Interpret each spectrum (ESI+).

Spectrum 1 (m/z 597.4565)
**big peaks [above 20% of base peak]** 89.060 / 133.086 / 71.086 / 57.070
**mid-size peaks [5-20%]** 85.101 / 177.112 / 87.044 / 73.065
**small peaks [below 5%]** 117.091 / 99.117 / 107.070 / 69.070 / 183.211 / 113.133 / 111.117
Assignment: Ion formula C31H65O10+; adduct and structure open. Confidence 0.99. RT 363 s.
Peaks:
m/z 57.070 C4H9+
m/z 71.086 C5H11+
m/z 73.065 C4H9O+
m/z 85.101 C6H13+
m/z 87.044 C4H7O2+
m/z 89.060 C4H9O2+
m/z 133.086 C6H13O3+
m/z 177.112 C8H17O4+

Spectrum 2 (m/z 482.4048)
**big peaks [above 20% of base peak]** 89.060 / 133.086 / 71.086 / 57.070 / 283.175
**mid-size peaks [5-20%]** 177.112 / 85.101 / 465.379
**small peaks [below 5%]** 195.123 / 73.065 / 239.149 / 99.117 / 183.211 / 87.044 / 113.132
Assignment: Likely formula C25H52O7 ([M+NH4]+, ion C25H56NO7+). Likely class: Organooxygen compounds. Confidence 1.00. RT 363 s.
Peaks:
m/z 57.070 C4H9+
m/z 71.086 C5H11+
m/z 85.101 C6H13+
m/z 283.175 C12H27O7+
m/z 465.379 C25H53O7+
Chance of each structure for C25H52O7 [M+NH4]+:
CCCCCCCCCCCCCOCCOCCOCCOCCOCCOCCO 0.30
CC(C)CCCCCCCCCCOCCOCCOCCOCCOCCOCCO 0.11
something else 0.59

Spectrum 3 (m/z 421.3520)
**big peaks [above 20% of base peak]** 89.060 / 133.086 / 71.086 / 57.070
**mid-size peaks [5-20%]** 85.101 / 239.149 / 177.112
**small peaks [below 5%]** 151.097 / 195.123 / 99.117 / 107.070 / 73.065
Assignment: Likely formula C23H48O6 ([M+H]+, ion C23H49O6+). Likely class: Organooxygen compounds. Confidence 0.98. RT 364 s.
Peaks:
m/z 57.070 C4H9+
m/z 71.086 C5H11+
m/z 85.101 C6H13+
m/z 239.149 C10H23O6+
Chance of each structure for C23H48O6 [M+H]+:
2-[2-[2-[2-(2-tridecoxyethoxy)ethoxy]ethoxy]ethoxy]ethanol, CCCCCCCCCCCCCOCCOCCOCCOCCOCCO 0.48
something else 0.52

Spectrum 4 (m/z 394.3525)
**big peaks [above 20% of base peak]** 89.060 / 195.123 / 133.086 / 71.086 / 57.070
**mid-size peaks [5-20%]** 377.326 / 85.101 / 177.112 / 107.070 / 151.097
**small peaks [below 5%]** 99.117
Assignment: Likely formula C21H44O5 ([M+NH4]+, ion C21H48NO5+). Likely class: Organooxygen compounds. Confidence 0.99. RT 366 s.
Peaks:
m/z 57.070 C4H9+
m/z 71.086 C5H11+
m/z 85.101 C6H13+
m/z 107.070 C4H11O3+
m/z 151.097 C6H15O4+
m/z 195.123 C8H19O5+
m/z 377.326 C21H45O5+
Chance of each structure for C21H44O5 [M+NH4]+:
2-[2-[2-(2-tridecoxyethoxy)ethoxy]ethoxy]ethanol, CCCCCCCCCCCCCOCCOCCOCCOCCO 0.30
2-[2-[2-[2-(11-methyldodecoxy)ethoxy]ethoxy]ethoxy]ethanol, CC(C)CCCCCCCCCCOCCOCCOCCOCCO 0.05
something else 0.65

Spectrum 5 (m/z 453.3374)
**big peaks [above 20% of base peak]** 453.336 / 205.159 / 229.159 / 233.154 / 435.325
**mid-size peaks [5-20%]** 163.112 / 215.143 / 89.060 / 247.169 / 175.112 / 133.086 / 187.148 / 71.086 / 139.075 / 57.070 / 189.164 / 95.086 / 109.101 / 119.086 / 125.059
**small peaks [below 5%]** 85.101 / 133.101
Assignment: Ion formula C30H45O3+; adduct and structure open. Confidence 0.92. RT 372 s.
Peaks:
m/z 57.070 C4H9+
m/z 71.086 C5H11+
m/z 85.101 C6H13+
m/z 95.086 C7H11+
m/z 109.101 C8H13+
m/z 119.086 C9H11+
m/z 125.059 C7H9O2+
m/z 133.101 C10H13+
m/z 139.075 C8H11O2+
m/z 163.112 C11H15O+
m/z 175.112 C12H15O+
m/z 187.148 C14H19+
m/z 189.164 C14H21+
m/z 205.159 C14H21O+
m/z 215.143 C15H19O+
m/z 229.159 C16H21O+
m/z 233.154 C15H21O2+
m/z 247.169 C16H23O2+
m/z 435.325 C30H43O2+
m/z 453.336 precursor

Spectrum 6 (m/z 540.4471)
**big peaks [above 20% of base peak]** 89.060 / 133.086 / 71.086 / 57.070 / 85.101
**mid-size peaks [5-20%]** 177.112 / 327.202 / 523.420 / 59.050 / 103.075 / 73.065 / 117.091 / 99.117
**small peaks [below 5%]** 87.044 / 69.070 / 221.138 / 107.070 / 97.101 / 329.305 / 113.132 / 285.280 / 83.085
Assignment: Likely formula C28H58O8 ([M+NH4]+, ion C28H62NO8+). Confidence 0.98. RT 373 s.
Peaks:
m/z 57.070 C4H9+
m/z 59.050 C3H7O+
m/z 71.086 C5H11+
m/z 73.065 C4H9O+
m/z 85.101 C6H13+
m/z 87.044 C4H7O2+
m/z 99.117 C7H15+
m/z 103.075 C5H11O2+
m/z 117.091 C6H13O2+
m/z 327.202 C14H31O8+
m/z 523.420 C28H59O8+
Chance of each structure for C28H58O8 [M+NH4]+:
CCCCCCCCCCCCCCOCCOCCOCCOCCOCCOCCOCCO 0.48
something else 0.52

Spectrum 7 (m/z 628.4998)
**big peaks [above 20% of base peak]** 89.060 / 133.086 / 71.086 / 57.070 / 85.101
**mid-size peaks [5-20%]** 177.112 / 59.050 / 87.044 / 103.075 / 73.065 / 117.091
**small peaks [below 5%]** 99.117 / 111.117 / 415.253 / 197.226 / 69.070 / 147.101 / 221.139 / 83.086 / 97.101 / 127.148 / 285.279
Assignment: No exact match. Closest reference: Polidocanol, CCCCCCCCCCCCOCCOCCOCCOCCOCCOCCOCCOCCOCCO ([M+NH4]+ 600.4681), shifted by +28.0313 (+C2H4). Ion C32H70NO10+, neutral C32H66O10. Probably C2H4 more (chain two carbons longer, or two methyls); the site is not known. RT 374 s.
Peaks:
m/z 57.070 C4H9+
m/z 69.070 C5H9+
m/z 71.086 C5H11+
m/z 73.065 C4H9O+
m/z 83.086 C6H11+
m/z 85.101 C6H13+
m/z 87.044 C4H7O2+
m/z 89.060 C4H9O2+
m/z 97.101 C7H13+
m/z 99.117 C7H15+
m/z 111.117 C8H15+
m/z 117.091 C6H13O2+
m/z 127.148 C9H19+
m/z 133.086 C6H13O3+
m/z 177.112 C8H17O4+
m/z 197.226 C14H29+
m/z 221.139 C10H21O5+
m/z 285.279 C18H37O2+
m/z 415.253 C18H39O10+

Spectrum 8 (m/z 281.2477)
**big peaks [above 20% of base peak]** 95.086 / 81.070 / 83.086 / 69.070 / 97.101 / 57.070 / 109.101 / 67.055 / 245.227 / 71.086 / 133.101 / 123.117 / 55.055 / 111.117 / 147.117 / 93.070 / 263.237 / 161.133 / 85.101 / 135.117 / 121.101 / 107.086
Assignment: Ion formula C18H33O2+; adduct and structure open. Likely class: Fatty Acyls. Confidence 1.00. RT 386 s.
Peaks:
m/z 55.055 C4H7+
m/z 57.070 C4H9+
m/z 67.055 C5H7+
m/z 69.070 C5H9+
m/z 71.086 C5H11+
m/z 81.070 C6H9+
m/z 83.086 C6H11+
m/z 85.101 C6H13+
m/z 93.070 C7H9+
m/z 95.086 C7H11+
m/z 97.101 C7H13+
m/z 107.086 C8H11+
m/z 109.101 C8H13+
m/z 111.117 C8H15+
m/z 121.101 C9H13+
m/z 123.117 C9H15+
m/z 133.101 C10H13+
m/z 135.117 C10H15+
m/z 147.117 C11H15+
m/z 245.227 C18H29+
m/z 263.237 C18H31O+

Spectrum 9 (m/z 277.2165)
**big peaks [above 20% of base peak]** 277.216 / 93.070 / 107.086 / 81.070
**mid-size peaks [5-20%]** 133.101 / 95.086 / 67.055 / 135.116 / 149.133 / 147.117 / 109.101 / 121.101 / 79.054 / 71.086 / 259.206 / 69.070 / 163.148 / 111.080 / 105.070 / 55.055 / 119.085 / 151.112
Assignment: Ion formula C18H29O2+; adduct and structure open. Confidence 1.00. RT 393 s.
Peaks:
m/z 55.055 C4H7+
m/z 67.055 C5H7+
m/z 69.070 C5H9+
m/z 71.086 C5H11+
m/z 79.054 C6H7+
m/z 81.070 C6H9+
m/z 93.070 C7H9+
m/z 95.086 C7H11+
m/z 105.070 C8H9+
m/z 107.086 C8H11+
m/z 109.101 C8H13+
m/z 111.080 C7H11O+
m/z 119.085 C9H11+
m/z 121.101 C9H13+
m/z 133.101 C10H13+
m/z 135.116 C10H15+
m/z 147.117 C11H15+
m/z 149.133 C11H17+
m/z 151.112 C10H15O+
m/z 163.148 C12H19+
m/z 259.206 C18H27O+
m/z 277.216 precursor

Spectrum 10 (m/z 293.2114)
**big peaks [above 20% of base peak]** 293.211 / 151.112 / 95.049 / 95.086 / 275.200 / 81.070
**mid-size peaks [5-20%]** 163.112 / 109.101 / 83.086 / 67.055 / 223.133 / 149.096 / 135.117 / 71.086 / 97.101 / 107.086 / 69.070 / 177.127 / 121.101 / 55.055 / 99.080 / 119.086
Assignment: Ion formula C18H29O3+; adduct and structure open. Confidence 1.00. RT 394 s.
Peaks:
m/z 55.055 C4H7+
m/z 67.055 C5H7+
m/z 69.070 C5H9+
m/z 71.086 C5H11+
m/z 81.070 C6H9+
m/z 83.086 C6H11+
m/z 95.049 C6H7O+
m/z 95.086 C7H11+
m/z 97.101 C7H13+
m/z 99.080 C6H11O+
m/z 107.086 C8H11+
m/z 109.101 C8H13+
m/z 119.086 C9H11+
m/z 121.101 C9H13+
m/z 135.117 C10H15+
m/z 149.096 C10H13O+
m/z 151.112 C10H15O+
m/z 163.112 C11H15O+
m/z 177.127 C12H17O+
m/z 223.133 C13H19O3+
m/z 275.200 C18H27O2+
m/z 293.211 precursor

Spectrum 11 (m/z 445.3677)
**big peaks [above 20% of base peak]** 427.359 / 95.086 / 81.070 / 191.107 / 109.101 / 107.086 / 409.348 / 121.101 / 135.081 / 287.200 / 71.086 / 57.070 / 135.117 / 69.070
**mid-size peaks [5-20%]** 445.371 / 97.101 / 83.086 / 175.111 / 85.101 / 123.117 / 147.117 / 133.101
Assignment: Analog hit: cholestan-6-oxo-3,5-diol (LMST01010126) | CC(C)CCCC(C)C1CCC2C3CC(=O)C4(O)CC(O)CCC4(C)C3CCC12C | [M+H-H2O]+ | delta +44.0262 | +C2H4O. Ion formula C29H49O3+. The scaffold is a hypothesis. RT 397 s.
Peaks:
m/z 57.070 C4H9+
m/z 69.070 C5H9+
m/z 71.086 C5H11+
m/z 81.070 C6H9+
m/z 83.086 C6H11+
m/z 95.086 C7H11+
m/z 97.101 C7H13+
m/z 107.086 C8H11+
m/z 109.101 C8H13+
m/z 121.101 C9H13+
m/z 123.117 C9H15+
m/z 133.101 C10H13+
m/z 135.081 C9H11O+
m/z 135.117 C10H15+
m/z 147.117 C11H15+
m/z 175.111 C12H15O+
m/z 427.359 C29H47O2+
m/z 445.371 precursor

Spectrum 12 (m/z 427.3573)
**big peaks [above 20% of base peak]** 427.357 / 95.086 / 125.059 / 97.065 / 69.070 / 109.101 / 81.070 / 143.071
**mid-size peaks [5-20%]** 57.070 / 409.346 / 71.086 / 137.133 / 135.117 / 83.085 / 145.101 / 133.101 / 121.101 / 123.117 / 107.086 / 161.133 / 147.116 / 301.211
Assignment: Ion formula C29H47O2+; adduct and structure open. Likely class: Steroids and steroid derivatives. Confidence 1.00. RT 427 s.
Peaks:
m/z 57.070 C4H9+
m/z 69.070 C5H9+
m/z 71.086 C5H11+
m/z 81.070 C6H9+
m/z 83.085 C6H11+
m/z 95.086 C7H11+
m/z 97.065 C6H9O+
m/z 107.086 C8H11+
m/z 109.101 C8H13+
m/z 121.101 C9H13+
m/z 123.117 C9H15+
m/z 125.059 C7H9O2+
m/z 133.101 C10H13+
m/z 135.117 C10H15+
m/z 137.133 C10H17+
m/z 145.101 C11H13+
m/z 147.116 C11H15+
m/z 161.133 C12H17+
m/z 409.346 C29H45O+
m/z 427.357 precursor

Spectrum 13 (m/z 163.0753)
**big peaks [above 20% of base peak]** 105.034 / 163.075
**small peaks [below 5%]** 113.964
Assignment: Likely formula C10H10O2 ([M+H]+, ion C10H11O2+). Confidence 0.92. RT 427 s.
Peaks:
m/z 105.034 C7H5O+
m/z 163.075 precursor
Chance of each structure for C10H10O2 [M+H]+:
Benzoylacetone, CC(=O)CC(=O)c1ccccc1 0.30
Allyl benzoate, C=CCOC(=O)c1ccccc1 0.22
1-(7-methoxycyclohepta-1,3,4,6-tetraen-1-yl)ethanone, COC1=CC=C=CC=C1C(C)=O 0.09
something else 0.39

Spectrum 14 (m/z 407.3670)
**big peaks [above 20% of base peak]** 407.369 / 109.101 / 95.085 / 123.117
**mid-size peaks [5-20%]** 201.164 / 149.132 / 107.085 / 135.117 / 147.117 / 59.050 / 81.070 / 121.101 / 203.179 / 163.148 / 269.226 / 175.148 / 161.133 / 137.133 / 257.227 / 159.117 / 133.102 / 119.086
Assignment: Ion formula C30H47+; adduct and structure open. Confidence 0.97. RT 433 s.
Peaks:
m/z 81.070 C6H9+
m/z 95.085 C7H11+
m/z 107.085 C8H11+
m/z 109.101 C8H13+
m/z 119.086 C9H11+
m/z 121.101 C9H13+
m/z 123.117 C9H15+
m/z 133.102 C10H13+
m/z 135.117 C10H15+
m/z 137.133 C10H17+
m/z 147.117 C11H15+
m/z 149.132 C11H17+
m/z 159.117 C12H15+
m/z 161.133 C12H17+
m/z 163.148 C12H19+
m/z 175.148 C13H19+
m/z 201.164 C15H21+
m/z 203.179 C15H23+
m/z 257.227 C19H29+
m/z 269.226 C20H29+
m/z 407.369 precursor

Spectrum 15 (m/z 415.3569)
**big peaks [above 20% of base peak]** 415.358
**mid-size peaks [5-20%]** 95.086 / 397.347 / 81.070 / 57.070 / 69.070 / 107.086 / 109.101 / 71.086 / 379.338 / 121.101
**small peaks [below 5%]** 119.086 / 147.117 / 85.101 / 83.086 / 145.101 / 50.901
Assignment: Likely formula C28H46O2 ([M+H]+, ion C28H47O2+). Likely class: Steroids and steroid derivatives. Confidence 0.80. RT 438 s.
Peaks:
m/z 57.070 C4H9+
m/z 69.070 C5H9+
m/z 71.086 C5H11+
m/z 81.070 C6H9+
m/z 83.086 C6H11+
m/z 85.101 C6H13+
m/z 95.086 C7H11+
m/z 107.086 C8H11+
m/z 109.101 C8H13+
m/z 119.086 C9H11+
m/z 121.101 C9H13+
m/z 145.101 C11H13+
m/z 147.117 C11H15+
m/z 397.347 C28H45O+
m/z 415.358 precursor
Chance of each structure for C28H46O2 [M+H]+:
7-Ketocampesterol, CC(C)C(C)CCC(C)C1CCC2C3C(=O)C=C4CC(O)CCC4(C)C3CCC12C 0.12
CC(C)C(C)CCC(C)C1CCC2C3C(C=O)=C4CC(O)CCC4(C)C3CCC12C 0.10
5a-Campestan-3,6-dion, CC(C)C(C)CCC(C)C1CCC2C3CC(=O)C4CC(=O)CCC4(C)C3CCC12C 0.04
CCC(CCCC1CCC2C3C(=O)C=C4CC(O)CCC4(C)C3CCC12C)C(C)C 0.04
CC(CCCC(C)(C)C)C1CCC2C3C(=O)C=C4CC(O)CCC4(C)C3CCC12C 0.03
something else 0.67

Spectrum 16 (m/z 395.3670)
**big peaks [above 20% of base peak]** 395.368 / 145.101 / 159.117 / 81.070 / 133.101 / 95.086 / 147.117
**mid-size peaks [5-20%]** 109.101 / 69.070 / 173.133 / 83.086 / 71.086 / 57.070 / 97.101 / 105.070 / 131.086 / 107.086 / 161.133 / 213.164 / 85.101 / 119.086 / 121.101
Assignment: Ion formula C29H47+; adduct and structure open. Confidence 0.99. RT 439 s.
Peaks:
m/z 57.070 C4H9+
m/z 69.070 C5H9+
m/z 71.086 C5H11+
m/z 81.070 C6H9+
m/z 83.086 C6H11+
m/z 85.101 C6H13+
m/z 95.086 C7H11+
m/z 97.101 C7H13+
m/z 105.070 C8H9+
m/z 107.086 C8H11+
m/z 109.101 C8H13+
m/z 119.086 C9H11+
m/z 121.101 C9H13+
m/z 131.086 C10H11+
m/z 133.101 C10H13+
m/z 145.101 C11H13+
m/z 147.117 C11H15+
m/z 159.117 C12H15+
m/z 161.133 C12H17+
m/z 173.133 C13H17+
m/z 213.164 C16H21+
m/z 395.368 precursor

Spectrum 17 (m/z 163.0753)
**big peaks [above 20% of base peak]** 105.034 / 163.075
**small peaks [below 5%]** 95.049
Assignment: Likely formula C10H10O2 ([M+H]+, ion C10H11O2+). Likely class: Benzene and substituted derivatives. Confidence 0.91. RT 483 s.
Peaks:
m/z 105.034 C7H5O+
m/z 163.075 precursor
Chance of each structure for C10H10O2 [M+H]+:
Allyl benzoate, C=CCOC(=O)c1ccccc1 0.33
Benzoylacetone, CC(=O)CC(=O)c1ccccc1 0.19
1-(7-methoxycyclohepta-1,3,4,6-tetraen-1-yl)ethanone, COC1=CC=C=CC=C1C(C)=O 0.11
something else 0.37

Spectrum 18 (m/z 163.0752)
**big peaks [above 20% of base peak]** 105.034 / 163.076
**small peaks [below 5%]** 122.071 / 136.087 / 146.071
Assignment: Likely formula C10H10O2 ([M+H]+, ion C10H11O2+). Confidence 0.92. RT 522 s.
Peaks:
m/z 105.034 C7H5O+
m/z 163.076 precursor
Chance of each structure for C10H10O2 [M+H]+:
Allyl benzoate, C=CCOC(=O)c1ccccc1 0.33
Benzoylacetone, CC(=O)CC(=O)c1ccccc1 0.18
1-(7-methoxycyclohepta-1,3,4,6-tetraen-1-yl)ethanone, COC1=CC=C=CC=C1C(C)=O 0.09
something else 0.40

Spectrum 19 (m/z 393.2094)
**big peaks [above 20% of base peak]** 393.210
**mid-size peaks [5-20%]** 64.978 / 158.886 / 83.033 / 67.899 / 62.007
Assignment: No annotation. RT 614 s.

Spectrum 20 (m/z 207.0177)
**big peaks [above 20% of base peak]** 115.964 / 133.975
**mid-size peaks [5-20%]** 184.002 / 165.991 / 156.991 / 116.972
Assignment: Not annotated. RT 615 s.

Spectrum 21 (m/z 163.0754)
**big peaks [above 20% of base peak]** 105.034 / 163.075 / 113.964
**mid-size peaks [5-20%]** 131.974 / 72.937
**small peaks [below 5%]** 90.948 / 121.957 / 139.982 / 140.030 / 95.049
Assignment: Ion formula C10H11O2+; adduct and structure open. Confidence 0.92. RT 620 s.
Peaks:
m/z 105.034 C7H5O+
m/z 163.075 precursor
Chance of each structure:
Benzoylacetone, CC(=O)CC(=O)c1ccccc1 as [M+H]+ 0.30
Allyl benzoate, C=CCOC(=O)c1ccccc1 as [M+H]+ 0.06
2-hydroxypropyl benzoate, CC(O)COC(=O)c1ccccc1 as [M+H-H2O]+ 0.05
3-hydroxypropyl benzoate, O=C(OCCCO)c1ccccc1 as [M+H-H2O]+ 0.03
something else 0.56

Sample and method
Species: Homo sapiens
Acquired on: Q Exactive
Study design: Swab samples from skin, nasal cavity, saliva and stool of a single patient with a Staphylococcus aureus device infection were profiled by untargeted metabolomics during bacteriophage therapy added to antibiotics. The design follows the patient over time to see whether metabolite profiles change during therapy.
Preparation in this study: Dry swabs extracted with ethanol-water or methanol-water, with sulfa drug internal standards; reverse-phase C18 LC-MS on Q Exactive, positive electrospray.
Sample metadata: extract: methanol-water (4:1); time: day 23; clinical group: Staphylococcus aureus device infection; method: C18 reverse phase, positive ESI, Q Exactive; treatment: bacteriophage therapy with antibiotics; material: saliva swab
Data set: Bacteriophage
